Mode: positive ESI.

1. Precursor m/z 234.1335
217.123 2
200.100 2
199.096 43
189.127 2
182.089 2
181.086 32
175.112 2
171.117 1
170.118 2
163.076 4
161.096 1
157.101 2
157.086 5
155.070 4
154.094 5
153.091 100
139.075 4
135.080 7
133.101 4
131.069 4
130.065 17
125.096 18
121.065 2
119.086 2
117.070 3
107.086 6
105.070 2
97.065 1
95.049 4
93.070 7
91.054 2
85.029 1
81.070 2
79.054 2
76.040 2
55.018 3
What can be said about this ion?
Likely formula C10H16O5 ([M+NH4]+, ion C10H20NO5+). Retention 2.5 min.
Fragment ions: m/z 199.096 C10H15O4+; m/z 181.086 C10H13O3+; m/z 163.076 C10H11O2+; m/z 157.086 C8H13O3+; m/z 155.070 C8H11O3+; m/z 153.091 C9H13O2+; m/z 139.075 C8H11O2+; m/z 135.080 C9H11O+; m/z 125.096 C8H13O+; m/z 107.086 C8H11+; m/z 95.049 C6H7O+; m/z 93.070 C7H9+

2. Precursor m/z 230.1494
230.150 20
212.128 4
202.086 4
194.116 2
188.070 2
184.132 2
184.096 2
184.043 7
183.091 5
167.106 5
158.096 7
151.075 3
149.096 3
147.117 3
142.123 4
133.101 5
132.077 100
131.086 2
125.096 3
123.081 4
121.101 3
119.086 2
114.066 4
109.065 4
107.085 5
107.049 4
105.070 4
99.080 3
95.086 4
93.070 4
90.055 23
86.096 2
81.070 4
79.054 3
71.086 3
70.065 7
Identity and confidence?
Likely formula C10H19N3O3 ([M+H]+, ion C10H20N3O3+). Retention 2.3 min.
Fragment ions: m/z 230.150 C10H20N3O3+ (precursor); m/z 132.077 C4H10N3O2+; m/z 107.085 C8H11+; m/z 93.070 C7H9+; m/z 90.055 C3H8NO2+; m/z 81.070 C6H9+; m/z 70.065 C4H8N+

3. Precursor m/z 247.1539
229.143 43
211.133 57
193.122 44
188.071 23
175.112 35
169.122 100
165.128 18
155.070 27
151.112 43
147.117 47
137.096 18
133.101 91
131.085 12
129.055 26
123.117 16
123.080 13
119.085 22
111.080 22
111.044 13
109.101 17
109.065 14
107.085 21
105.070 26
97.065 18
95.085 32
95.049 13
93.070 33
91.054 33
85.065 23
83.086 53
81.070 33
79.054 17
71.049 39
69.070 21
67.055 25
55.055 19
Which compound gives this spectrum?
Formula C12H22O5 ([M+H]+), rings plus double bonds: 2. No structure assigned. Retention 2.6 min.
Fragment ions: m/z 229.143 C12H21O4+; m/z 211.133 C12H19O3+; m/z 193.122 C12H17O2+; m/z 175.112 C12H15O+; m/z 169.122 C10H17O2+; m/z 165.128 C11H17O+; m/z 151.112 C10H15O+; m/z 147.117 C11H15+; m/z 137.096 C9H13O+; m/z 133.101 C10H13+; m/z 131.085 C10H11+; m/z 129.055 C6H9O3+; m/z 123.117 C9H15+; m/z 123.080 C8H11O+; m/z 119.085 C9H11+; m/z 111.080 C7H11O+; m/z 111.044 C6H7O2+; m/z 109.101 C8H13+; m/z 109.065 C7H9O+; m/z 107.085 C8H11+; m/z 105.070 C8H9+; m/z 97.065 C6H9O+; m/z 95.085 C7H11+; m/z 95.049 C6H7O+; m/z 93.070 C7H9+; m/z 91.054 C7H7+; m/z 85.065 C5H9O+; m/z 83.086 C6H11+; m/z 81.070 C6H9+; m/z 79.054 C6H7+; m/z 71.049 C4H7O+; m/z 69.070 C5H9+; m/z 67.055 C5H7+; m/z 55.055 C4H7+

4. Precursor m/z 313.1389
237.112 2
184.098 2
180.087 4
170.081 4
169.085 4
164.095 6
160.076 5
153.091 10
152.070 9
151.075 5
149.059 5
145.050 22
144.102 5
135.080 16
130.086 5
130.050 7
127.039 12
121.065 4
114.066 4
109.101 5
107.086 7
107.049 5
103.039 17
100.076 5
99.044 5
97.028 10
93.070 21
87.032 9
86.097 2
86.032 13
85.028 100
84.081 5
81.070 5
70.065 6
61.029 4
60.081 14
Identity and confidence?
Likely formula C14H20N2O6 ([M+H]+, ion C14H21N2O6+). Retention 2.1 min.
Fragment ions: m/z 180.087 C6H14NO5+; m/z 170.081 C8H12NO3+; m/z 160.076 C10H10NO+; m/z 153.091 C9H13O2+; m/z 152.070 C8H10NO2+; m/z 151.075 C9H11O2+; m/z 149.059 C9H9O2+; m/z 145.050 C6H9O4+; m/z 144.102 C7H14NO2+; m/z 135.080 C9H11O+; m/z 130.086 C6H12NO2+; m/z 130.050 C5H8NO3+; m/z 127.039 C6H7O3+; m/z 121.065 C8H9O+; m/z 109.101 C8H13+; m/z 107.086 C8H11+; m/z 107.049 C7H7O+; m/z 103.039 C4H7O3+; m/z 100.076 C5H10NO+; m/z 99.044 C5H7O2+; m/z 97.028 C5H5O2+; m/z 93.070 C7H9+; m/z 85.028 C4H5O2+; m/z 84.081 C5H10N+; m/z 81.070 C6H9+; m/z 70.065 C4H8N+; m/z 60.081 C3H10N+
Possible structures for C14H17NO6 [M+NH4]+ (probability): Prulaurasin, N#CC(OC1OC(CO)C(O)C(O)C1O)c1ccccc1: 0.10; other: 0.90

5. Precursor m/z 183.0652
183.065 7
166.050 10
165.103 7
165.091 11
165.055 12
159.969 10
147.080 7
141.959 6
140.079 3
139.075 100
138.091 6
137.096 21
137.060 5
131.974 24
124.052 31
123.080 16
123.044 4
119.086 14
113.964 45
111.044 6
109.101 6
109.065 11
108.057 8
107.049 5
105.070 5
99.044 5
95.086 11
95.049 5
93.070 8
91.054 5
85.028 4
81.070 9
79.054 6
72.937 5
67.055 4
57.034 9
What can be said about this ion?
Likely formula C9H10O4 ([M+H]+, ion C9H11O4+). Retention 2.1 min.
Fragment ions: m/z 183.065 C9H11O4+ (precursor); m/z 165.055 C9H9O3+; m/z 139.075 C8H11O2+; m/z 137.060 C8H9O2+; m/z 124.052 C7H8O2+•; m/z 111.044 C6H7O2+; m/z 109.065 C7H9O+; m/z 107.049 C7H7O+; m/z 105.070 C8H9+; m/z 99.044 C5H7O2+; m/z 95.086 C7H11+; m/z 95.049 C6H7O+; m/z 93.070 C7H9+; m/z 91.054 C7H7+; m/z 81.070 C6H9+; m/z 79.054 C6H7+; m/z 67.055 C5H7+; m/z 57.034 C3H5O+
Possible structures for C9H10O4 [M+H]+ (probability): Veratric acid, COc1ccc(C(=O)O)cc1OC: 0.48; other: 0.52

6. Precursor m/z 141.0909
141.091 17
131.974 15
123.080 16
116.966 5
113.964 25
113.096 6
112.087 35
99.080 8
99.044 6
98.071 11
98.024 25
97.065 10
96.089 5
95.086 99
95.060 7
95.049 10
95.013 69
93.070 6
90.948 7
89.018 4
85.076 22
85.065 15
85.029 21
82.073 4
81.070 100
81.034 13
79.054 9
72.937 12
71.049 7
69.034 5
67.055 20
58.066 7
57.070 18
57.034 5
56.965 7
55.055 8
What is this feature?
Composition C8H13O2+; not identified further. Retention 2.4 min.
Fragment ions: m/z 141.091 C8H13O2+ (precursor); m/z 123.080 C8H11O+; m/z 113.096 C7H13O+; m/z 99.080 C6H11O+; m/z 99.044 C5H7O2+; m/z 97.065 C6H9O+; m/z 95.086 C7H11+; m/z 95.049 C6H7O+; m/z 93.070 C7H9+; m/z 85.065 C5H9O+; m/z 85.029 C4H5O2+; m/z 81.070 C6H9+; m/z 81.034 C5H5O+; m/z 79.054 C6H7+; m/z 71.049 C4H7O+; m/z 69.034 C4H5O+; m/z 67.055 C5H7+; m/z 57.070 C4H9+; m/z 57.034 C3H5O+; m/z 55.055 C4H7+

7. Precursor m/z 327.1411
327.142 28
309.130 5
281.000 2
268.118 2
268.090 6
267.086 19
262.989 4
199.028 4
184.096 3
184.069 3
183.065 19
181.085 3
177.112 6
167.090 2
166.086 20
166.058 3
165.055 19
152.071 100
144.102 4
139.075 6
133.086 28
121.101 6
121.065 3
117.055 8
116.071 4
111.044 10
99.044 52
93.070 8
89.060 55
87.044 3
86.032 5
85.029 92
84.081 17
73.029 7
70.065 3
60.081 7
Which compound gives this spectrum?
Best formula C12H18N6O5 as [M+H]+; not identified further. Retention 2.2 min.
Fragment ions: m/z 327.142 C12H19N6O5+ (precursor); m/z 309.130 C12H17N6O4+; m/z 177.112 C8H17O4+; m/z 166.086 C9H12NO2+; m/z 152.071 C8H10NO2+; m/z 144.102 C7H14NO2+; m/z 139.075 C8H11O2+; m/z 133.086 C6H13O3+; m/z 117.055 C5H9O3+; m/z 111.044 C6H7O2+; m/z 99.044 C5H7O2+; m/z 93.070 C7H9+; m/z 89.060 C4H9O2+; m/z 85.029 C4H5O2+; m/z 84.081 C5H10N+; m/z 73.029 C3H5O2+; m/z 60.081 C3H10N+

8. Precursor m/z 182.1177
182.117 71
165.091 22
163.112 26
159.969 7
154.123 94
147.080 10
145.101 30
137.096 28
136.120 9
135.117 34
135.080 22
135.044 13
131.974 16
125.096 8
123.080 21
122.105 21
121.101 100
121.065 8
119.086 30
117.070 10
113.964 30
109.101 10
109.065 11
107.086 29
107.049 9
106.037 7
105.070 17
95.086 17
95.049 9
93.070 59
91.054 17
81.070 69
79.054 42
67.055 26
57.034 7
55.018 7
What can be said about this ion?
Composition C10H16NO2+; not identified further. Retention 2.6 min.
Fragment ions: m/z 182.117 C10H16NO2+ (precursor); m/z 165.091 C10H13O2+; m/z 154.123 C9H16NO+; m/z 147.080 C10H11O+; m/z 137.096 C9H13O+; m/z 135.080 C9H11O+; m/z 125.096 C8H13O+; m/z 123.080 C8H11O+; m/z 121.101 C9H13+; m/z 121.065 C8H9O+; m/z 119.086 C9H11+; m/z 117.070 C9H9+; m/z 109.101 C8H13+; m/z 109.065 C7H9O+; m/z 107.086 C8H11+; m/z 107.049 C7H7O+; m/z 105.070 C8H9+; m/z 95.086 C7H11+; m/z 95.049 C6H7O+; m/z 93.070 C7H9+; m/z 91.054 C7H7+; m/z 81.070 C6H9+; m/z 79.054 C6H7+; m/z 67.055 C5H7+; m/z 57.034 C3H5O+; m/z 55.018 C3H3O+
Possible structures for C10H15NO2 [M+H]+ (probability): Hexapropymate, C#CCC1(OC(N)=O)CCCCC1: 0.50; 2-Nitro-p-mentha-1,5-diene, CC1=C([N+](=O)[O-])CC(C(C)C)C=C1: 0.03; other: 0.47

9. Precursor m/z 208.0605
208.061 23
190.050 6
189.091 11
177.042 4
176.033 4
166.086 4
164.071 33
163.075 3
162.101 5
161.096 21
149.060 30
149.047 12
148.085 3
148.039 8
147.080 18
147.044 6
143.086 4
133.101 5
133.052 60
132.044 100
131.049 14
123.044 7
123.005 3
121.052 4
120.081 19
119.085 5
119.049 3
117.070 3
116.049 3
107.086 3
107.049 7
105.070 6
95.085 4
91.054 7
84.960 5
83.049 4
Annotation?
Composition C10H10NO4+; not identified further. Class: Indoles and derivatives. Retention 2.2 min.
Fragment ions: m/z 208.061 C10H10NO4+ (precursor); m/z 190.050 C10H8NO3+; m/z 176.033 C9H6NO3+; m/z 164.071 C9H10NO2+; m/z 149.060 C9H9O2+; m/z 149.047 C8H7NO2+•; m/z 148.039 C8H6NO2+; m/z 147.044 C9H7O2+; m/z 133.052 C8H7NO+•; m/z 132.044 C8H6NO+; m/z 131.049 C9H7O+; m/z 123.044 C7H7O2+; m/z 120.081 C8H10N+; m/z 107.049 C7H7O+; m/z 105.070 C8H9+; m/z 91.054 C7H7+; m/z 83.049 C5H7O+

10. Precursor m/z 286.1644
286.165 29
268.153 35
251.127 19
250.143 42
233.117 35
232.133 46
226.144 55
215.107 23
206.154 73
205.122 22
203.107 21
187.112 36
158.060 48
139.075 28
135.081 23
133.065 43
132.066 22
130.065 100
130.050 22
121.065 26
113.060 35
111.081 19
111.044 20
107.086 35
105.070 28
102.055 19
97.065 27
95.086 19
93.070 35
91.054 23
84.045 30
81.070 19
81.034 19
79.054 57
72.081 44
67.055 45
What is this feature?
Composition C14H24NO5+; not identified further. Retention 2.2 min.
Fragment ions: m/z 286.165 C14H24NO5+ (precursor); m/z 251.127 C14H19O4+; m/z 250.143 C14H20NO3+; m/z 233.117 C14H17O3+; m/z 232.133 C14H18NO2+; m/z 226.144 C12H20NO3+; m/z 215.107 C14H15O2+; m/z 206.154 C13H20NO+; m/z 205.122 C13H17O2+; m/z 203.107 C13H15O2+; m/z 187.112 C13H15O+; m/z 139.075 C8H11O2+; m/z 135.081 C9H11O+; m/z 133.065 C9H9O+; m/z 132.066 C5H10NO3+; m/z 130.065 C9H8N+; m/z 130.050 C5H8NO3+; m/z 121.065 C8H9O+; m/z 113.060 C6H9O2+; m/z 111.081 C7H11O+; m/z 111.044 C6H7O2+; m/z 107.086 C8H11+; m/z 105.070 C8H9+; m/z 102.055 C4H8NO2+; m/z 97.065 C6H9O+; m/z 95.086 C7H11+; m/z 93.070 C7H9+; m/z 91.054 C7H7+; m/z 84.045 C4H6NO+; m/z 81.070 C6H9+; m/z 81.034 C5H5O+; m/z 79.054 C6H7+; m/z 72.081 C4H10N+; m/z 67.055 C5H7+

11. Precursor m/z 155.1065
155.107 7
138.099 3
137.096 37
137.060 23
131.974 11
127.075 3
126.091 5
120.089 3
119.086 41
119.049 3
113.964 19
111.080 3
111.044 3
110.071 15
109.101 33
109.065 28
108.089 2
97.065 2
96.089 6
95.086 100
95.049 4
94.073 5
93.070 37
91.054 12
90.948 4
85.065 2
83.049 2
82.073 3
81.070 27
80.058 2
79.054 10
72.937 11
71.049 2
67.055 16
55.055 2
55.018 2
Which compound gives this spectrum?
Composition C9H15O2+; not identified further. Retention 2.4 min.
Fragment ions: m/z 155.107 C9H15O2+ (precursor); m/z 137.096 C9H13O+; m/z 119.086 C9H11+; m/z 109.101 C8H13+; m/z 109.065 C7H9O+; m/z 95.086 C7H11+; m/z 93.070 C7H9+; m/z 91.054 C7H7+; m/z 81.070 C6H9+; m/z 79.054 C6H7+; m/z 67.055 C5H7+
Possible structures for C9H14O2 [M+H]+ (probability): Octahydrocoumarin, trans-(-)-, O=C1CCC2CCCCC2O1: 0.10; Godecke, O=C1CC2(CCCCC2)CO1: 0.04; other: 0.86

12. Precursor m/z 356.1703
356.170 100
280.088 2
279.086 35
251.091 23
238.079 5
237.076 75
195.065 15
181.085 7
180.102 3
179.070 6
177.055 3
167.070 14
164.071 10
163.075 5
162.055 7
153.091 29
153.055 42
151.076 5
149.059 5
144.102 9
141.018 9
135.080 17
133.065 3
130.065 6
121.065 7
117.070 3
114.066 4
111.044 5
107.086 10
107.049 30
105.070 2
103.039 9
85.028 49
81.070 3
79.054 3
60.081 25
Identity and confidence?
Composition C17H26NO7+; not identified further. Retention 2.5 min.
Fragment ions: m/z 356.170 C17H26NO7+ (precursor); m/z 279.086 C14H15O6+; m/z 251.091 C13H15O5+; m/z 237.076 C12H13O5+; m/z 195.065 C10H11O4+; m/z 181.085 C10H13O3+; m/z 179.070 C10H11O3+; m/z 167.070 C9H11O3+; m/z 164.071 C9H10NO2+; m/z 163.075 C10H11O2+; m/z 162.055 C9H8NO2+; m/z 153.091 C9H13O2+; m/z 153.055 C8H9O3+; m/z 151.076 C9H11O2+; m/z 149.059 C9H9O2+; m/z 144.102 C7H14NO2+; m/z 141.018 C6H5O4+; m/z 135.080 C9H11O+; m/z 130.065 C9H8N+; m/z 121.065 C8H9O+; m/z 111.044 C6H7O2+; m/z 107.086 C8H11+; m/z 107.049 C7H7O+; m/z 103.039 C4H7O3+; m/z 85.028 C4H5O2+; m/z 79.054 C6H7+; m/z 60.081 C3H10N+

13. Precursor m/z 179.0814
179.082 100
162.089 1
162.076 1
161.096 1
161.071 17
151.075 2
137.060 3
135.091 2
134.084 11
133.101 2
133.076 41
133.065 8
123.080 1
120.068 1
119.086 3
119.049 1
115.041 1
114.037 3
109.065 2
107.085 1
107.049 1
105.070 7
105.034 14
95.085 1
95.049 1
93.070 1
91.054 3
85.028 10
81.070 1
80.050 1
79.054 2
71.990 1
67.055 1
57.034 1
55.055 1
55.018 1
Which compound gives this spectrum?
Composition C9H11N2O2+; not identified further. Retention 2.5 min.
Fragment ions: m/z 179.082 C9H11N2O2+ (precursor); m/z 161.071 C9H9N2O+; m/z 137.060 C8H9O2+; m/z 135.091 C8H11N2+; m/z 134.084 C8H10N2+•; m/z 133.076 C8H9N2+; m/z 109.065 C7H9O+; m/z 105.070 C8H9+; m/z 105.034 C7H5O+; m/z 91.054 C7H7+; m/z 85.028 C4H5O2+

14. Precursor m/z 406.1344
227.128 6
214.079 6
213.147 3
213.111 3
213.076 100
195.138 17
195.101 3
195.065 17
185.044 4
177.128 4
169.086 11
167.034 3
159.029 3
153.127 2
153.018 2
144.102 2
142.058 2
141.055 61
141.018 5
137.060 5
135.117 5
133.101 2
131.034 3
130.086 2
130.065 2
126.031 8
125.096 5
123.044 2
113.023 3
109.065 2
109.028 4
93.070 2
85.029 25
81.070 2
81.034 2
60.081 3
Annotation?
Likely formula C16H20O11 ([M+NH4]+, ion C16H24NO11+). Retention 2.5 min.
Fragment ions: m/z 227.128 C12H19O4+; m/z 213.076 C10H13O5+; m/z 195.138 C12H19O2+; m/z 195.065 C10H11O4+; m/z 185.044 C8H9O5+; m/z 177.128 C12H17O+; m/z 169.086 C9H13O3+; m/z 141.055 C7H9O3+; m/z 141.018 C6H5O4+; m/z 137.060 C8H9O2+; m/z 135.117 C10H15+; m/z 125.096 C8H13O+; m/z 85.029 C4H5O2+

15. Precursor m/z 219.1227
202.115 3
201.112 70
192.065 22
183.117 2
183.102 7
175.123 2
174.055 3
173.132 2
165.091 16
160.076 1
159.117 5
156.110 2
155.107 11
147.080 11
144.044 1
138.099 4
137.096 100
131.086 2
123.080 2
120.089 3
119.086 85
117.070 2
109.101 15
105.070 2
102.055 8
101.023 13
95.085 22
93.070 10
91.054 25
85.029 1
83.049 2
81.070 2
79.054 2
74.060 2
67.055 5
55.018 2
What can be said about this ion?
Likely formula C10H18O5 ([M+H]+, ion C10H19O5+). Class: Hydroxy acids and derivatives. Retention 2.4 min.
Fragment ions: m/z 201.112 C10H17O4+; m/z 183.102 C10H15O3+; m/z 165.091 C10H13O2+; m/z 155.107 C9H15O2+; m/z 147.080 C10H11O+; m/z 137.096 C9H13O+; m/z 119.086 C9H11+; m/z 109.101 C8H13+; m/z 101.023 C4H5O3+; m/z 95.085 C7H11+; m/z 93.070 C7H9+; m/z 91.054 C7H7+; m/z 67.055 C5H7+

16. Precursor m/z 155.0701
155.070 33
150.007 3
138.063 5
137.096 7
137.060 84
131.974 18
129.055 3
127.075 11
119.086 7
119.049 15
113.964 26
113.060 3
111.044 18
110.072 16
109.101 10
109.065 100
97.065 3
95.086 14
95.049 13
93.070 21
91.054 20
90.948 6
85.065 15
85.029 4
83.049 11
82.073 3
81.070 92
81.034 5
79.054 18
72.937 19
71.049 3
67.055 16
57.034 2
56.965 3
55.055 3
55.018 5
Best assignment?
Composition C8H11O3+; not identified further. Retention 2.3 min.
Fragment ions: m/z 155.070 C8H11O3+ (precursor); m/z 137.060 C8H9O2+; m/z 127.075 C7H11O2+; m/z 119.049 C8H7O+; m/z 111.044 C6H7O2+; m/z 109.065 C7H9O+; m/z 95.049 C6H7O+; m/z 93.070 C7H9+; m/z 91.054 C7H7+; m/z 85.065 C5H9O+; m/z 83.049 C5H7O+; m/z 81.070 C6H9+; m/z 81.034 C5H5O+; m/z 79.054 C6H7+; m/z 67.055 C5H7+; m/z 55.018 C3H3O+

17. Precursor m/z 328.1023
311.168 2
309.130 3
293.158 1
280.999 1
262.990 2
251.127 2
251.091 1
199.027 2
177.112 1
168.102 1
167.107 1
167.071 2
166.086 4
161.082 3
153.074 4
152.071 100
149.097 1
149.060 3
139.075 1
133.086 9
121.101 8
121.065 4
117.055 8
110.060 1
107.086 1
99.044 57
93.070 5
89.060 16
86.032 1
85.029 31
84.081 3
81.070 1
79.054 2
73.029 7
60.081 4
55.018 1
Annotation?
Composition C14H18NO8+; not identified further. Retention 2.1 min.
Fragment ions: m/z 152.071 C8H10NO2+; m/z 133.086 C6H13O3+; m/z 121.101 C9H13+; m/z 121.065 C8H9O+; m/z 117.055 C5H9O3+; m/z 99.044 C5H7O2+; m/z 93.070 C7H9+; m/z 89.060 C4H9O2+; m/z 85.029 C4H5O2+; m/z 73.029 C3H5O2+

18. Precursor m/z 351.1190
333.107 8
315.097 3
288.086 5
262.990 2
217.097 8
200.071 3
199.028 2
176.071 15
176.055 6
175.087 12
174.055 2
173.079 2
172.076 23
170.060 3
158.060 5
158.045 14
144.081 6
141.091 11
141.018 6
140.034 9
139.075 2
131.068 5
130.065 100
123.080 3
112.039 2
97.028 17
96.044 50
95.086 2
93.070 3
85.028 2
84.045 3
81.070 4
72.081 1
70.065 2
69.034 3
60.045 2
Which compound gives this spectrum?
Likely formula C16H18N2O7 ([M+H]+, ion C16H19N2O7+). Retention 2.1 min.
Fragment ions: m/z 333.107 C16H17N2O6+; m/z 288.086 C15H14NO5+; m/z 217.097 C12H13N2O2+; m/z 176.071 C10H10NO2+; m/z 176.055 C6H10NO5+; m/z 175.087 C10H11N2O+; m/z 172.076 C11H10NO+; m/z 158.060 C10H8NO+; m/z 158.045 C6H8NO4+; m/z 144.081 C10H10N+; m/z 141.091 C8H13O2+; m/z 141.018 C6H5O4+; m/z 140.034 C6H6NO3+; m/z 130.065 C9H8N+; m/z 97.028 C5H5O2+; m/z 96.044 C5H6NO+; m/z 81.070 C6H9+

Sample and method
Sample origin: Homo sapiens
Acquired on: Q Exactive
Material: urine
Method: C18 RP-UHPLC, positive mode, Q Exactive
Project: IIN - Seed Urine Data
MassIVE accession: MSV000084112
